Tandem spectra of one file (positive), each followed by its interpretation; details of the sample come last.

{"spectrum": "F1", "charge_state": "1+", "selected_ion_mz": 620.4217, "moz": [87.044, 89.060, 101.060, 103.075, 117.055, 129.091, 131.070, 133.086, 147.102, 177.112, 191.128], "y": [142, 1000, 86, 181, 63, 30, 43, 566, 158, 117, 86], "ann": ["C4H7O2+", "C4H9O2+", "C5H9O2+", "C5H11O2+", "C5H9O3+", "", "C6H11O3+", "C6H13O3+", "C7H15O3+", "C8H17O4+", "C9H19O4+"]}
Annotation: C28H62NO13+; most likely C28H58O13 as [M+NH4]+. No structure assigned. Class: Organooxygen compounds. Eluted at 6.0 min.

{"spectrum": "F2", "charge_state": "1+", "selected_ion_mz": 782.4747, "moz": [81.070, 87.044, 89.060, 99.080, 103.039, 103.075, 113.096, 131.070, 133.086, 143.107, 147.065, 175.097, 177.112, 231.160, 239.149], "y": [53, 230, 1000, 155, 512, 52, 40, 79, 798, 52, 51, 38, 173, 39, 40], "ann": ["C6H9+", "C4H7O2+", "C4H9O2+", "C6H11O+", "C4H7O3+", "C5H11O2+", "", "C6H11O3+", "C6H13O3+", "C8H15O2+", "C6H11O4+", "", "C8H17O4+", "", "C10H23O6+"]}
Annotation: C34H72NO18+; most likely C34H68O18 as [M+NH4]+. No structure assigned. Eluted at 6.1 min.

{"spectrum": "F3", "charge_state": "1+", "selected_ion_mz": 428.3221, "moz": [89.060, 95.049, 99.044, 101.060, 103.075, 107.086, 109.065, 115.076, 117.091, 133.086, 161.117, 175.133, 199.112, 219.160, 227.107, 233.175, 245.118, 375.182, 393.154, 393.197, 410.228, 411.295], "y": [133, 66, 295, 171, 1000, 78, 83, 92, 646, 73, 381, 240, 80, 86, 103, 78, 80, 83, 72, 81, 468, 185], "ann": ["C4H9O2+", "C6H7O+", "C5H7O2+", "C5H9O2+", "C5H11O2+", "C8H11+", "C7H9O+", "C6H11O2+", "C6H13O2+", "C6H13O3+", "C8H17O3+", "C9H19O3+", "C14H15O+", "C11H23O4+", "", "C12H25O4+", "", "", "", "", "", "C20H43O8+ loss of NH3"]}
Annotation: C20H46NO8+; most likely C20H42O8 as [M+NH4]+. No structure assigned. Eluted at 6.6 min.

{"spectrum": "F4", "charge_state": "1+", "selected_ion_mz": 252.1571, "moz": [93.070, 96.080, 99.044, 107.086, 109.065, 110.060, 114.091, 121.065, 123.080, 134.105, 139.076, 148.120, 174.136, 176.116, 180.111, 192.148, 216.147, 217.123, 234.119, 234.152, 237.126, 252.156], "y": [69, 81, 50, 41, 41, 36, 212, 75, 40, 47, 57, 39, 44, 57, 36, 40, 48, 39, 48, 150, 70, 1000], "ann": ["C7H9+", "C6H10N+", "C5H7O2+", "C8H11+", "C7H9O+", "C6H8NO+", "C6H12NO+", "C8H9O+", "C8H11O+", "", "C8H11O2+", "", "", "", "", "", "", "", "", "", "", "C12H23NNaO3+ precursor"]}
Annotation: C12H23NNaO3+; most likely C12H23NO3 as [M+Na]+. No structure assigned. Class: Fatty Acyls. This ion alone may not settle the call. Eluted at 6.7 min.

{"spectrum": "F5", "charge_state": "1+", "selected_ion_mz": 241.1258, "moz": [87.026, 93.070, 105.070, 107.086, 111.080, 119.086, 121.101, 123.080, 131.086, 133.101, 135.080, 135.117, 145.101, 147.117, 149.096, 149.133, 165.073, 173.133, 175.148, 183.084, 191.143, 241.125], "y": [160, 130, 148, 151, 81, 117, 765, 64, 193, 1000, 99, 62, 114, 111, 196, 139, 128, 351, 67, 70, 163, 292], "ann": ["C4H7S+", "C7H9+", "C8H9+", "C8H11+", "C7H11O+", "C9H11+", "C9H13+", "C8H11O+", "C10H11+", "C10H13+", "C9H11O+", "C10H15+", "C11H13+ loss of C2H8O2S", "C11H15+ loss of C2H6O2S", "C10H13O+ loss of C3H8OS", "C11H17+ loss of C2H4O2S", "C10H13S+ loss of C3H8O2", "C13H17+ loss of H4O2S", "C13H19+ loss of H2O2S", "C10H15OS+ loss of C3H6O", "C13H19O+ loss of H2OS", "C13H21O2S+ precursor"]}
Annotation: Ion formula C13H21O2S+; adduct and structure open. Eluted at 7.1 min.

{"spectrum": "F6", "charge_state": "1+", "selected_ion_mz": 486.3638, "moz": [81.070, 87.044, 89.060, 93.070, 95.049, 97.065, 99.044, 99.080, 101.060, 103.075, 115.075, 117.091, 119.086, 123.081, 133.086, 161.117, 165.091, 175.133, 183.102, 219.159, 233.175, 469.337], "y": [60, 70, 204, 56, 57, 59, 420, 84, 133, 1000, 141, 871, 55, 59, 121, 417, 65, 365, 66, 146, 139, 152], "ann": ["C6H9+", "C4H7O2+", "C4H9O2+", "C7H9+", "C6H7O+", "C6H9O+", "C5H7O2+", "C6H11O+", "C5H9O2+", "C5H11O2+", "C6H11O2+", "C6H13O2+", "C9H11+", "C8H11O+", "C6H13O3+", "C8H17O3+", "C10H13O2+", "C9H19O3+", "C10H15O3+", "C11H23O4+", "C12H25O4+", "C23H49O9+ loss of NH3"]}
Annotation: C23H52NO9+; most likely C23H48O9 as [M+NH4]+. No structure assigned. Eluted at 7.3 min.
Candidates for C23H48O9 [M+NH4]+, with the chance of each: CC(O)COC(C)COC(C)COC(C)COC(C)COC(C)COC(C)COCCO (in silico) 6%; CC(CO)OCC(C)OCC(C)OCC(C)OCC(C)OCC(C)OCC(C)OCCO (in silico) 5%; other 89%

{"spectrum": "F7", "charge_state": "1+", "selected_ion_mz": 219.1017, "moz": [95.049, 105.070, 109.065, 111.044, 121.065, 121.101, 131.086, 133.065, 135.080, 145.101, 149.096, 159.081, 159.117, 161.060, 161.133, 163.112, 173.096, 176.083, 177.091, 191.107, 201.091, 219.102], "y": [37, 40, 58, 128, 89, 34, 99, 71, 69, 50, 251, 223, 45, 32, 32, 35, 93, 121, 1000, 344, 48, 82], "ann": ["", "C8H9+", "C7H9O+", "C6H7O2+", "C8H9O+ loss of C5H6O2", "", "C10H11+ loss of C3H4O3", "C9H9O+ loss of C4H6O2", "C9H11O+ loss of C4H4O2", "C11H13+ loss of C2H2O3", "C10H13O+ loss of C3H2O2", "C11H11O+ loss of C2H4O2", "", "", "", "", "C12H13O+ loss of CH2O2", "C11H12O2+•", "C11H13O2+ loss of C2H2O", "C12H15O2+ loss of CO", "C13H13O2+ loss of H2O", "C13H15O3+ precursor"]}
Annotation: Ion formula C13H15O3+; adduct and structure open. Eluted at 7.4 min.

{"spectrum": "F8", "charge_state": "1+", "selected_ion_mz": 436.3268, "moz": [83.049, 101.060, 111.044, 129.055, 147.065, 183.102, 201.112, 329.159, 401.217, 436.327], "y": [41, 245, 395, 595, 534, 158, 1000, 117, 56, 102], "ann": ["C5H7O+", "C5H9O2+", "C6H7O2+", "C6H9O3+", "C6H11O4+", "C10H15O3+", "C10H17O4+", "", "", "C22H46NO7+ precursor"]}
Annotation: Ion C22H46NO7+; neutral C22H42O7, RDBE 2; structure open. Eluted at 7.5 min.

{"spectrum": "F9", "charge_state": "1+", "selected_ion_mz": 231.2068, "moz": [95.049, 100.076, 119.086, 131.086, 143.086, 145.101, 147.117, 156.139, 157.101, 159.117, 161.096, 171.117, 173.096, 173.133, 181.105, 185.133, 189.091, 189.128, 203.106, 203.143, 213.128, 231.209], "y": [219, 119, 214, 78, 76, 87, 63, 1000, 77, 69, 63, 160, 167, 64, 114, 135, 65, 166, 58, 74, 258, 194], "ann": ["C6H7O+", "C5H10NO+", "C9H11+", "", "", "", "", "C9H18NO+ loss of C3H9NO", "", "", "", "", "", "", "", "", "", "", "", "", "", "C12H27N2O2+ precursor"]}
Annotation: C12H27N2O2+; most likely C12H26N2O2 as [M+H]+. No structure assigned. Eluted at 7.7 min.
Candidates for C12H26N2O2 [M+H]+, with the chance of each: 1,1-dibutyl-3-(3-hydroxypropyl)urea, CCCCN(CCCC)C(=O)NCCCO 10%; other 90%

{"spectrum": "F10", "charge_state": "1+", "selected_ion_mz": 255.1955, "moz": [81.070, 93.070, 95.086, 105.070, 107.086, 109.065, 109.101, 119.086, 121.101, 123.117, 135.117, 145.101, 147.117, 153.127, 159.117, 161.133, 165.128, 181.122, 201.164, 219.175, 237.185, 255.196], "y": [76, 118, 131, 84, 182, 104, 72, 72, 353, 140, 1000, 109, 93, 78, 191, 223, 75, 206, 248, 165, 519, 68], "ann": ["C6H9+", "C7H9+", "C7H11+", "C8H9+", "C8H11+", "C7H9O+", "C8H13+", "C9H11+", "C9H13+", "C9H15+", "C10H15+", "", "", "", "C12H15+ loss of C3H12O3", "C12H17+ loss of C3H10O3", "", "C11H17O2+ loss of C4H10O", "C15H21+ loss of 3 H2O", "C15H23O+ loss of 2 H2O", "C15H25O2+ loss of H2O", "C15H27O3+ precursor"]}
Annotation: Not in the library, but it fragments like ilicic acid (C=C(C(=O)O)C1CCC2(C)CCCC(C)(O)C2C1) offset by +2.0157 = +H2. Ion C15H27O3+, neutral C15H26O3. Reads as two more hydrogens (a reduced form). Treat the relationship as a lead only. Eluted at 7.7 min.

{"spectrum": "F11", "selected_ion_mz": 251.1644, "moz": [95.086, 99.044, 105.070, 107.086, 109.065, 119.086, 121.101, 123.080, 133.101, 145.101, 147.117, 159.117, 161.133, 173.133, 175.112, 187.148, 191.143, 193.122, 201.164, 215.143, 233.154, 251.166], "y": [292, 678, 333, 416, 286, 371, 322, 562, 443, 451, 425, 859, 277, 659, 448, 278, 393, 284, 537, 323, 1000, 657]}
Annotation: Unknown. Eluted at 7.8 min.

{"spectrum": "F12", "charge_state": "1+", "selected_ion_mz": 151.1118, "moz": [81.070, 91.054, 93.070, 95.086, 105.070, 107.085, 109.101, 121.065, 123.117, 133.101, 135.080, 136.088, 151.112], "y": [49, 14, 12, 12, 48, 14, 48, 18, 69, 295, 11, 224, 1000], "ann": ["C6H9+ loss of C4H6O", "C7H7+ loss of C3H8O", "", "C7H11+ loss of C3H4O", "C8H9+ loss of C2H6O", "C8H11+ loss of C2H4O", "C8H13+ loss of C2H2O", "C8H9O+ loss of C2H6", "C9H15+ loss of CO", "C10H13+ loss of H2O", "", "C9H12O+•", "C10H15O+ precursor"]}
Annotation: Ion formula C10H15O+; adduct and structure open. Eluted at 7.9 min.

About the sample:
Source given for the study: environmental samples
Acquired on: Q Exactive
Study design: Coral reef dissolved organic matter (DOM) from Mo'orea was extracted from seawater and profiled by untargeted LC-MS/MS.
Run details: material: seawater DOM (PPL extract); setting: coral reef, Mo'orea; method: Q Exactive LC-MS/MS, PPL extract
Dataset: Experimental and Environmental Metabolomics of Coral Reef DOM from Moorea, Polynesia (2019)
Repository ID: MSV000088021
